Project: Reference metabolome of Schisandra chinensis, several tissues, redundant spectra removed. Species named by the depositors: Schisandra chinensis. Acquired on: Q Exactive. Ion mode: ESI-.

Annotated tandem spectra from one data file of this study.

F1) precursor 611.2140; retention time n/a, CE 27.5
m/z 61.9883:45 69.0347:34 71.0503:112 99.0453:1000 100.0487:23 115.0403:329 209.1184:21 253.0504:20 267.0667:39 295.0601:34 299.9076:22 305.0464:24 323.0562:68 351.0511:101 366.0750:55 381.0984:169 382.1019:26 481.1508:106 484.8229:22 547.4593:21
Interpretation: Ion formula C32H35O12-; adduct and structure open. Confidence 0.99.
Fragment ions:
481.1508: C26H25O9-
381.0984: C21H17O7-
351.0511: C19H11O7-
323.0562: C18H11O6-
115.0403: C5H7O3-
99.0453: C5H7O2-
71.0503: C4H7O-

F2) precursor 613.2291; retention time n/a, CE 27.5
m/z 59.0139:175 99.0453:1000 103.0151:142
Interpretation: Ion formula C32H37O12-; adduct and structure open. Confidence 0.93.
Fragment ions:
99.0453: C5H7O2-
59.0139: C2H3O2-

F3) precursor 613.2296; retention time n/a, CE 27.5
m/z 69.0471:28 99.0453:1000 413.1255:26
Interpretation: Ion formula C32H37O12-; adduct and structure open. Class: Tannins. Confidence 1.00.
Fragment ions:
99.0453: C5H7O2-

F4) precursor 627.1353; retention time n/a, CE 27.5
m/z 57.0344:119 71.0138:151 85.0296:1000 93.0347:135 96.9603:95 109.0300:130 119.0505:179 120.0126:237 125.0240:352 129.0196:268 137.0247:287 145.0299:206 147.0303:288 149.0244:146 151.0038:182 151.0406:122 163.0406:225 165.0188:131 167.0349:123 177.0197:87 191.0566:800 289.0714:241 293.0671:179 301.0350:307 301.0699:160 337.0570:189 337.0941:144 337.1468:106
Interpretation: Ion C30H27O15-, likely [M-H]- of C30H28O15; structure open. Confidence 0.99.
Fragment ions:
337.0941: C16H17O8-
337.0570: C15H13O9-
301.0350: C15H9O7-
293.0671: C14H13O7-
289.0714: C15H13O6-
191.0566: C7H11O6-
177.0197: C9H5O4-
167.0349: C8H7O4-
165.0188: C8H5O4-
163.0406: C9H7O3-
151.0406: C8H7O3-
149.0244: C8H5O3-
147.0303: C5H7O5-
145.0299: C9H5O2-
137.0247: C7H5O3-
129.0196: C5H5O4-
125.0240: C6H5O3-
119.0505: C8H7O-
109.0300: C6H5O2-
93.0347: C6H5O-
85.0296: C4H5O2-
71.0138: C3H3O2-
57.0344: C3H5O-

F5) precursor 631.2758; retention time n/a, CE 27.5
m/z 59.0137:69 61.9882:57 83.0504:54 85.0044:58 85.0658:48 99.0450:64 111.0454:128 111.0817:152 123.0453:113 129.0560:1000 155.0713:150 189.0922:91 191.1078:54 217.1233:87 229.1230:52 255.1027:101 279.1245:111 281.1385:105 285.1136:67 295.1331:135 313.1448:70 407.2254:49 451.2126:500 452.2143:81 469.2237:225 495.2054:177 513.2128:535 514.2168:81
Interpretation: Ion C33H43O12-, likely [M-H]- of C33H44O12; structure open. Confidence 0.94.
Fragment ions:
513.2128: C28H33O9-
469.2237: C27H33O7-
451.2126: C27H31O6-
313.1448: C19H21O4-
285.1136: C17H17O4-
279.1245: C15H19O5-
255.1027: C16H15O3-
229.1230: C15H17O2-
217.1233: C14H17O2-
191.1078: C12H15O2-
189.0922: C12H13O2-
155.0713: C8H11O3-
129.0560: C6H9O3-
123.0453: C7H7O2-
111.0817: C7H11O-
111.0454: C6H7O2-
99.0450: C5H7O2-
85.0658: C5H9O-
83.0504: C5H7O-
59.0137: C2H3O2-

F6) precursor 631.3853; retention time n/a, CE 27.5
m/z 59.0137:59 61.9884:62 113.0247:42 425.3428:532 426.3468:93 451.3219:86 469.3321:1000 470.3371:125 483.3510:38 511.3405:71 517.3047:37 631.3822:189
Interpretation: Ion C36H55O9-, likely [M-H]- of C36H56O9; structure open. Confidence 0.97.
Fragment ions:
631.3822: precursor
469.3321: C30H45O4-
451.3219: C30H43O3-
425.3428: C29H45O2-
113.0247: C5H5O3-
59.0137: C2H3O2-

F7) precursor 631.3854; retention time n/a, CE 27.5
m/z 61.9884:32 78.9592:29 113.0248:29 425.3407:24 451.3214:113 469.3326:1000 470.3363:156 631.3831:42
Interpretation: Ion C36H55O9-, likely [M-H]- of C36H56O9; structure open. Confidence 0.96.
Fragment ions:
631.3831: precursor
469.3326: C30H45O4-
451.3214: C30H43O3-

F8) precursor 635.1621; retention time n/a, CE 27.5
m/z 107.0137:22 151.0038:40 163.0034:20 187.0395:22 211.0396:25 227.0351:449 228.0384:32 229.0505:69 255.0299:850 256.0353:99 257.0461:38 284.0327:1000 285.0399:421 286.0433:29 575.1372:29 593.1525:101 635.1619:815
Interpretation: Ion C29H31O16-, likely [M-H]- of C29H32O16; structure open. Class: Flavonoids. Confidence 0.99.
Fragment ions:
635.1619: precursor
593.1525: C27H29O15- loss of C2H2O
284.0327: C15H8O6-•
229.0505: C13H9O4-
227.0351: C13H7O4-
Candidates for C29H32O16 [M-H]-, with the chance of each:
CC(=O)OCC1OC(Oc2c(-c3ccc(O)cc3)oc3cc(O)cc(O)c3c2=O)C(OC2OC(C)C(O)C(O)C2O)C(O)C1O (in silico) 0.13
Multiflorin A, CC(=O)OCC1OC(OC2C(C)OC(Oc3c(-c4ccc(O)cc4)oc4cc(O)cc(O)c4c3=O)C(O)C2O)C(O)C(O)C1O 0.04
none of these 0.83

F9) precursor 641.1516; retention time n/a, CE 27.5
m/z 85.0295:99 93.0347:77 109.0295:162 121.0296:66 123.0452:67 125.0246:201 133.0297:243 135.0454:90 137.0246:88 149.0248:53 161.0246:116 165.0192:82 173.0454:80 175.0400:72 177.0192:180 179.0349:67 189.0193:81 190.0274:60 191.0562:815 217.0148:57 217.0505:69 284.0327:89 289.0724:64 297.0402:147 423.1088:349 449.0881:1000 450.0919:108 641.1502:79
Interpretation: Ion formula C31H29O15-; adduct and structure open. Confidence 1.00.
Fragment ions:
641.1502: precursor
449.0881: C24H17O9-
423.1088: C23H19O8-
297.0402: C16H9O6-
289.0724: C15H13O6-
217.0505: C12H9O4-
191.0562: C7H11O6-
179.0349: C9H7O4-
177.0192: C9H5O4-
175.0400: C10H7O3-
173.0454: C7H9O5-
165.0192: C8H5O4-
161.0246: C9H5O3-
149.0248: C8H5O3-
137.0246: C7H5O3-
135.0454: C8H7O2-
133.0297: C8H5O2-
125.0246: C6H5O3-
123.0452: C7H7O2-
121.0296: C7H5O2-
109.0295: C6H5O2-
93.0347: C6H5O-
85.0295: C4H5O2-

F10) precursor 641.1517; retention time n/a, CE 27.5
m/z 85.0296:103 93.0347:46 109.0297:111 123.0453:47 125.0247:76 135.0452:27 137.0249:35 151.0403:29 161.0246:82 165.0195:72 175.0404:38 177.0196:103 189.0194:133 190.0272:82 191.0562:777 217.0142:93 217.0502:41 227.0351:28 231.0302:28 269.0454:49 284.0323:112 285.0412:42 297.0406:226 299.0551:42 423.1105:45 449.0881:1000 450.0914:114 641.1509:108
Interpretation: Ion formula C31H29O15-; adduct and structure open. Confidence 1.00.
Fragment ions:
641.1509: precursor
449.0881: C24H17O9-
423.1105: C23H19O8-
297.0406: C16H9O6-
285.0412: C15H9O6-
284.0323: C15H8O6-•
269.0454: C15H9O5-
217.0502: C12H9O4-
191.0562: C7H11O6-
177.0196: C9H5O4-
165.0195: C8H5O4-
161.0246: C9H5O3-
125.0247: C6H5O3-
123.0453: C7H7O2-
109.0297: C6H5O2-
93.0347: C6H5O-
85.0296: C4H5O2-

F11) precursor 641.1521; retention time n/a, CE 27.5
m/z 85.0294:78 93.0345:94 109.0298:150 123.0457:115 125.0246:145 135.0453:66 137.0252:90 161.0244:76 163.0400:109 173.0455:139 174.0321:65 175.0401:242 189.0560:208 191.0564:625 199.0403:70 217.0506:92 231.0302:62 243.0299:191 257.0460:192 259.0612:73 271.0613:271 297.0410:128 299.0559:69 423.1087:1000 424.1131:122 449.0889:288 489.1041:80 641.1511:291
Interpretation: Ion formula C31H29O15-; adduct and structure open. Confidence 0.99.
Fragment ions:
641.1511: precursor
489.1041: C23H21O12-
449.0889: C24H17O9-
423.1087: C23H19O8-
299.0559: C16H11O6-
297.0410: C16H9O6-
271.0613: C15H11O5-
259.0612: C14H11O5-
257.0460: C14H9O5-
243.0299: C13H7O5-
231.0302: C12H7O5-
217.0506: C12H9O4-
199.0403: C12H7O3-
191.0564: C7H11O6-
189.0560: C11H9O3-
175.0401: C10H7O3-
173.0455: C7H9O5-
163.0400: C9H7O3-
161.0244: C9H5O3-
137.0252: C7H5O3-
135.0453: C8H7O2-
125.0246: C6H5O3-
123.0457: C7H7O2-
109.0298: C6H5O2-
93.0345: C6H5O-
85.0294: C4H5O2-

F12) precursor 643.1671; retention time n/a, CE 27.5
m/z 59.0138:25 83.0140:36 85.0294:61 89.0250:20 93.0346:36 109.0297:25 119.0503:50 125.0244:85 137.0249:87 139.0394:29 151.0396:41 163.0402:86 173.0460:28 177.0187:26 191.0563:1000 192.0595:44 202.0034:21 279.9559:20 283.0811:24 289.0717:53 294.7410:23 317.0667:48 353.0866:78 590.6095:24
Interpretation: Ion C31H31O15-, likely [M-H]- of C31H32O15; structure open. Confidence 0.93.
Fragment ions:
317.0667: C16H13O7-
289.0717: C15H13O6-
191.0563: C7H11O6-
163.0402: C9H7O3-
151.0396: C8H7O3-
137.0249: C7H5O3-
125.0244: C6H5O3-
119.0503: C8H7O-
85.0294: C4H5O2-

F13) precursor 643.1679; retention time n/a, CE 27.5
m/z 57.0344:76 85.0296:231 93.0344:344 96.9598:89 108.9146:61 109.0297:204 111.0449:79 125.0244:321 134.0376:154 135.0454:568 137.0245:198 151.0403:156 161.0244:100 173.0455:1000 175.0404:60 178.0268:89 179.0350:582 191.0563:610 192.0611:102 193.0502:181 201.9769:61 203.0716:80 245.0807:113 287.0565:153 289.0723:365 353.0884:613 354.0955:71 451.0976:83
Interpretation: Ion formula C31H31O15-; adduct and structure open. Confidence 0.93.
Fragment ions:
353.0884: C16H17O9-
289.0723: C15H13O6-
287.0565: C15H11O6-
203.0716: C12H11O3-
193.0502: C10H9O4-
191.0563: C7H11O6-
179.0350: C9H7O4-
175.0404: C10H7O3-
173.0455: C7H9O5-
161.0244: C9H5O3-
151.0403: C8H7O3-
137.0245: C7H5O3-
135.0454: C8H7O2-
134.0376: C8H6O2-•
125.0244: C6H5O3-
111.0449: C6H7O2-
109.0297: C6H5O2-
93.0344: C6H5O-
85.0296: C4H5O2-
57.0344: C3H5O-

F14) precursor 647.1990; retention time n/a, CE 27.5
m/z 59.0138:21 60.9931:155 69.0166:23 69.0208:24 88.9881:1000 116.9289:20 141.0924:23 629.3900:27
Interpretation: Ion formula probably C31H35O15-. Confidence 0.61.
Fragment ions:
88.9881: C2HO4-
60.9931: CHO3-

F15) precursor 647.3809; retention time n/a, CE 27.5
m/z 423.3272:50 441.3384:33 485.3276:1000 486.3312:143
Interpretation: Ion C36H55O10-, likely [M-H]- of C36H56O10; structure open. Class: Prenol lipids. Confidence 0.99.
Fragment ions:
485.3276: C30H45O5-
423.3272: C29H43O2-

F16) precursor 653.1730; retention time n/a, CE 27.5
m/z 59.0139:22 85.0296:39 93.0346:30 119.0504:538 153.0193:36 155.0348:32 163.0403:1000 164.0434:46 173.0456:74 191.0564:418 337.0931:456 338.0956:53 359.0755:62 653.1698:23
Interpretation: Ion C29H33O17-, likely [M-H]- of C29H34O17; structure open. Confidence 0.77.
Fragment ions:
653.1698: precursor
337.0931: C16H17O8-
191.0564: C7H11O6-
173.0456: C7H9O5-
163.0403: C9H7O3-
119.0504: C8H7O-

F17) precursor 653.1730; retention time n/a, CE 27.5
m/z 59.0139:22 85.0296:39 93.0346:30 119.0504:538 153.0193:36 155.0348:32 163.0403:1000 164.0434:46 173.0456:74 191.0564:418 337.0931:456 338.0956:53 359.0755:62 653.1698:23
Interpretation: Ion C29H33O17-, likely [M-H]- of C29H34O17; structure open. Confidence 0.77.
Fragment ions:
653.1698: precursor
337.0931: C16H17O8-
191.0564: C7H11O6-
173.0456: C7H9O5-
163.0403: C9H7O3-
119.0504: C8H7O-

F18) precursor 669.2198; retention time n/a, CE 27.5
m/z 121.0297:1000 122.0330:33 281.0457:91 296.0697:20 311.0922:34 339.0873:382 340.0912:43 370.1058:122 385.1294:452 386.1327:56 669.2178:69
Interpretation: Ion C34H37O14-, likely [M-H]- of C34H38O14; structure open. Class: Tannins. Confidence 0.98.
Fragment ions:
669.2178: precursor
385.1294: C21H21O7-
370.1058: C20H18O7-•
339.0873: C19H15O6-
281.0457: C16H9O5-
121.0297: C7H5O2-

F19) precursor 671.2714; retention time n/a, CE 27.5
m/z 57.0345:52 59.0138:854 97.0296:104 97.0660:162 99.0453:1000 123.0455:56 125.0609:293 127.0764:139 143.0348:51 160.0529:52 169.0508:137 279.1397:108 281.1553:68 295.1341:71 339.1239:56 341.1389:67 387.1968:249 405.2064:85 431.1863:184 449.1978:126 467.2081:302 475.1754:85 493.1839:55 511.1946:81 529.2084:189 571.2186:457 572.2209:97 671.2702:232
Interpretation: Ion C35H43O13-, likely [M-H]- of C35H44O13; structure open. Confidence 0.98.
Fragment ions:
671.2702: precursor
571.2186: C30H35O11-
529.2084: C28H33O10-
467.2081: C27H31O7-
449.1978: C27H29O6-
431.1863: C27H27O5-
387.1968: C26H27O3-
339.1239: C20H19O5-
295.1341: C19H19O3-
281.1553: C19H21O2-
279.1397: C19H19O2-
169.0508: C8H9O4-
143.0348: C6H7O4-
127.0764: C7H11O2-
125.0609: C7H9O2-
123.0455: C7H7O2-
99.0453: C5H7O2-
97.0660: C6H9O-
97.0296: C5H5O2-
59.0138: C2H3O2-
57.0345: C3H5O-

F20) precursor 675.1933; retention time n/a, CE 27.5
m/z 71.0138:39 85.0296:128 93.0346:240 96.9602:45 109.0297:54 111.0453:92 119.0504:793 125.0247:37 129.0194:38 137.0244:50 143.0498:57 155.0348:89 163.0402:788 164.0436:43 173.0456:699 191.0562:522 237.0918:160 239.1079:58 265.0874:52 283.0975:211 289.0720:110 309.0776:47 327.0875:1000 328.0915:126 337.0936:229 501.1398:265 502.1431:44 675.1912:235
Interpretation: Ion formula C32H35O16-; adduct and structure open. Confidence 0.99.
Fragment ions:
675.1912: precursor
501.1398: C25H25O11-
337.0936: C16H17O8-
327.0875: C18H15O6-
309.0776: C18H13O5-
289.0720: C15H13O6-
283.0975: C17H15O4-
265.0874: C17H13O3-
239.1079: C16H15O2-
237.0918: C16H13O2-
191.0562: C7H11O6-
173.0456: C7H9O5-
163.0402: C9H7O3-
155.0348: C7H7O4-
143.0498: C10H7O-
137.0244: C7H5O3-
119.0504: C8H7O-
111.0453: C6H7O2-
109.0297: C6H5O2-
93.0346: C6H5O-
85.0296: C4H5O2-

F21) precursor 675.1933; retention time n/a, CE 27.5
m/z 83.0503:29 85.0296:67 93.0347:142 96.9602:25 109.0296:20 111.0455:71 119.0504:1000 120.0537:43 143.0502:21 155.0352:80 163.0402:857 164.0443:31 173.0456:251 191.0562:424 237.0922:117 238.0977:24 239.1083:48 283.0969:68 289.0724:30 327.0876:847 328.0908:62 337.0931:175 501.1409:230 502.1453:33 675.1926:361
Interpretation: Ion formula C32H35O16-; adduct and structure open. Confidence 0.99.
Fragment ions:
675.1926: precursor
501.1409: C25H25O11-
337.0931: C16H17O8-
327.0876: C18H15O6-
239.1083: C16H15O2-
237.0922: C16H13O2-
191.0562: C7H11O6-
173.0456: C7H9O5-
163.0402: C9H7O3-
155.0352: C7H7O4-
119.0504: C8H7O-
111.0455: C6H7O2-
93.0347: C6H5O-
85.0296: C4H5O2-

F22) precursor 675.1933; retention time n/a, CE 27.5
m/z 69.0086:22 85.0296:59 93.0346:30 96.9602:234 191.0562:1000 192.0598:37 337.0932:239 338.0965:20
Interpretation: Ion formula C32H35O16-; adduct and structure open. Confidence 0.99.
Fragment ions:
337.0932: C16H17O8-
191.0562: C7H11O6-
85.0296: C4H5O2-
